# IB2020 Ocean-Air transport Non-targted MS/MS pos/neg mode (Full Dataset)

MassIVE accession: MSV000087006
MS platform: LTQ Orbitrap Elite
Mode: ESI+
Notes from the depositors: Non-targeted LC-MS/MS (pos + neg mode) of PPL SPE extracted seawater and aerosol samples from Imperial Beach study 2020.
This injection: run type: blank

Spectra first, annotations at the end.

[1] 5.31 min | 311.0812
108.044 : 4 <C6H6NO+>
155.068 : 2
156.011 : 37 <C6H6NO2S+ (loss of C6H9N3O2)>
156.076 : 37 <C6H10N3O2+ (loss of C6H5NO2S)>
195.080 : 2
218.023 : 9 <C6H8N3O4S+ (loss of C6H7N)>
237.111 : 3
245.102 : 13 <C12H13N4O2+ (loss of H2O2S)>
279.231 : 2
311.080 : 100 <precursor>
[2] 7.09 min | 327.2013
70.026 : 6
89.059 : 95 <C4H9O2+>
98.984 : 38
107.070 : 13 <C4H11O3+>
119.882 : 6
133.085 : 100 <C6H13O3+ (loss of C8H18O5)>
153.079 : 9
174.992 : 14
177.111 : 18 <C8H17O4+ (loss of C6H14O4)>
202.172 : 6
203.904 : 5
276.155 : 6
297.058 : 6
309.150 : 6
[3] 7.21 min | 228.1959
69.070 : 9 <C5H9+ (loss of C8H17NO2)>
81.070 : 12 <C6H9+ (loss of C7H17NO2)>
83.085 : 20 <C6H11+ (loss of C7H15NO2)>
95.085 : 62 <C7H11+ (loss of C6H15NO2)>
97.100 : 28 <C7H13+ (loss of C6H13NO2)>
109.100 : 51 <C8H13+ (loss of C5H13NO2)>
111.080 : 9 <C7H11O+ (loss of C6H15NO)>
111.117 : 9 <C8H15+ (loss of C5H11NO2)>
119.085 : 11 <C9H11+ (loss of C4H15NO2)>
121.101 : 7 <C9H13+ (loss of C4H13NO2)>
123.117 : 7 <C9H15+ (loss of C4H11NO2)>
125.096 : 7 <C8H13O+ (loss of C5H13NO)>
133.100 : 17 <C10H13+ (loss of C3H13NO2)>
137.096 : 9
147.117 : 11 <C11H15+ (loss of C2H11NO2)>
149.132 : 9 <C11H17+ (loss of C2H9NO2)>
151.148 : 14 <C11H19+ (loss of C2H7NO2)>
175.147 : 100 <C13H19+ (loss of 2 H2O + NH3)>
193.158 : 51 <C13H21O+ (loss of H2O + NH3)>
210.184 : 71 <C13H24NO+ (loss of H2O)>
211.169 : 18 <C13H23O2+ (loss of NH3)>
228.195 : 52 <precursor>
[4] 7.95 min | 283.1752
79.047 : 4
89.059 : 100 <C4H9O2+ (loss of C8H18O5)>
93.069 : 4 <C7H9+ (loss of C5H18O7)>
107.070 : 10 <C4H11O3+ (loss of C8H16O4)>
133.085 : 65 <C6H13O3+ (loss of C6H14O4)>
149.073 : 4
177.112 : 17 <C8H17O4+ (loss of C4H10O3)>
193.934 : 5
[5] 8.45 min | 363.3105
57.070 : 11 <C4H9+>
71.085 : 20 <C5H11+>
78.953 : 7
85.101 : 17 <C6H13+>
89.059 : 100
92.102 : 6
107.070 : 16 <C4H11O3+>
123.970 : 5
133.085 : 33
149.832 : 6
151.096 : 11 <C6H15O4+>
182.837 : 7
195.122 : 17 <C8H19O5+ (loss of C12H24)>
257.156 : 7
[6] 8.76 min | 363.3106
57.070 : 13 <C4H9+>
68.898 : 5
71.085 : 19 <C5H11+>
85.100 : 23 <C6H13+>
86.030 : 6
89.059 : 100
91.893 : 6
107.070 : 15 <C4H11O3+>
110.934 : 5
133.086 : 59
151.095 : 9 <C6H15O4+>
177.112 : 6
195.122 : 21 <C8H19O5+ (loss of C12H24)>
233.291 : 6
242.062 : 5
270.267 : 6
303.119 : 6
358.380 : 7
[7] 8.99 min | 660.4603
83.085 : 8 <C6H11+>
95.085 : 9 <C7H11+>
97.101 : 8 <C7H13+>
109.100 : 13 <C8H13+>
117.036 : 5
121.100 : 13 <C9H13+>
135.116 : 13 <C10H15+>
137.132 : 5 <C10H17+>
149.131 : 5 <C11H17+>
191.179 : 7 <C14H23+>
209.189 : 8 <C14H25O+>
237.220 : 12 <C16H29O+>
248.163 : 5 <C15H22NO2+>
252.232 : 7 <C16H30NO+>
276.233 : 5 <C18H30NO+>
311.253 : 9
313.748 : 5
385.317 : 5
409.019 : 5
519.438 : 100 <C33H59O4+ (loss of C2H8NO4P)>
596.758 : 5
599.548 : 5
[8] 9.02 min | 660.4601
83.085 : 9 <C6H11+>
93.070 : 4 <C7H9+>
95.085 : 8 <C7H11+>
109.101 : 9 <C8H13+>
121.101 : 11 <C9H13+>
123.117 : 4 <C9H15+>
134.950 : 4
135.117 : 11 <C10H15+>
137.132 : 6 <C10H17+>
191.179 : 7 <C14H23+>
209.191 : 10
219.210 : 5 <C16H27+>
237.220 : 16 <C16H29O+>
241.168 : 4
245.912 : 4
252.233 : 4 <C16H30NO+>
280.263 : 5 <C18H34NO+>
330.908 : 4
347.762 : 4
363.257 : 4
519.438 : 100 <C33H59O4+ (loss of C2H8NO4P)>
526.734 : 4
[9] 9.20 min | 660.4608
81.070 : 9 <C6H9+>
83.086 : 9 <C6H11+>
95.086 : 9 <C7H11+>
109.101 : 12 <C8H13+>
121.101 : 19 <C9H13+>
123.117 : 5 <C9H15+>
135.116 : 12 <C10H15+>
139.112 : 5 <C9H15O+>
149.132 : 5 <C11H17+>
191.180 : 9 <C14H23+>
209.189 : 13 <C14H25O+>
237.222 : 10 <C16H29O+>
280.264 : 7 <C18H34NO+>
304.830 : 5
311.257 : 8 <C19H35O3+>
519.438 : 100 <C33H59O4+ (loss of C2H8NO4P)>
[10] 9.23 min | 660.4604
83.086 : 8 <C6H11+>
95.086 : 10 <C7H11+>
109.101 : 6 <C8H13+>
121.101 : 10 <C9H13+>
135.117 : 10 <C10H15+>
149.133 : 5 <C11H17+>
191.180 : 6 <C14H23+>
209.190 : 10 <C14H25O+>
219.210 : 5 <C16H27+>
237.220 : 12 <C16H29O+>
311.257 : 5 <C19H35O3+>
519.438 : 100 <C33H59O4+ (loss of C2H8NO4P)>
[11] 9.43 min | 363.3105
57.070 : 12 <C4H9+>
71.085 : 20 <C5H11+>
85.101 : 22 <C6H13+>
89.059 : 100
107.069 : 12 <C4H11O3+>
133.085 : 38
151.094 : 6
195.121 : 9 <C8H19O5+ (loss of C12H24)>
[12] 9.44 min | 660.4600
81.069 : 6 <C6H9+>
83.085 : 8 <C6H11+>
95.085 : 10 <C7H11+>
97.100 : 6 <C7H13+>
109.100 : 8 <C8H13+>
111.116 : 5 <C8H15+>
121.101 : 12 <C9H13+>
123.116 : 5 <C9H15+>
135.116 : 12 <C10H15+>
137.131 : 5 <C10H17+>
139.111 : 5 <C9H15O+>
149.131 : 5 <C11H17+>
191.178 : 8 <C14H23+>
209.190 : 10 <C14H25O+>
237.221 : 12 <C16H29O+>
311.259 : 9
519.438 : 100 <C33H59O4+ (loss of C2H8NO4P)>

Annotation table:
1 (311.0812): [M+H]+ of Sulfadimethoxine (C12H14N4O4S); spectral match. COc1cc(NS(=O)(=O)c2ccc(N)cc2)nc(OC)n1. Class: Benzene and substituted derivatives.
2 (327.2013): heptaethylene glycol, OCCOCCOCCOCCOCCOCCOCCO or a close isomer (C14H30O8, [M+H]+). Class: Organooxygen compounds. (p = 0.90).
Possible structures for C14H30O8 [M+H]+ (probability): heptaethylene glycol, OCCOCCOCCOCCOCCOCCOCCO, p=0.46; none of these, p=0.54
3 (228.1959): Ion formula C13H26NO2+; adduct and structure open. Class: Fatty Acyls. (p = 1.00)
4 (283.1752): Ion formula C12H27O7+; adduct and structure open. Class: Organooxygen compounds. May be an in-source fragment.
5 (363.3105): [M+H]+ of C20H42O5. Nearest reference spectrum 3,6,9,12-Tetraoxatetracosan-1-ol, CCCCCCCCCCCCOCCOCCOCCOCCO; the fit is partial, so an isomer is as likely. Chain isomers are possible.
6 (363.3106): Formula C20H42O5, ion [M+H]+. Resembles 3,6,9,12-Tetraoxatetracosan-1-ol (CCCCCCCCCCCCOCCOCCOCCOCCO) but not peak for peak; possibly an isomer. Chain isomers are possible.
7 (660.4603): Lipid: PE 30:2 (C35H66NO8P, [M+H]+).
8 (660.4601): PE 30:2, C35H66NO8P, [M+H]+; phosphatidylethanolamine by its class-specific fragments.
9 (660.4608): Lipid: PE 30:2 (C35H66NO8P, [M+H]+).
10 (660.4604): Fragments are those of a phosphatidylethanolamine. Mass fits PE 30:2, C35H66NO8P, as [M+H]+. Only the total of carbons and double bonds is known.
11 (363.3105): Tentative: 3,6,9,12-Tetraoxatetracosan-1-ol (C20H42O5, [M+H]+), C(CCCCCCCC)CCCOCCOCCOCCOCCO, or a close isomer. The spectrum does not place double bonds or branches.
12 (660.4600): phosphatidylethanolamine; PE 30:2; C35H66NO8P; [M+H]+.
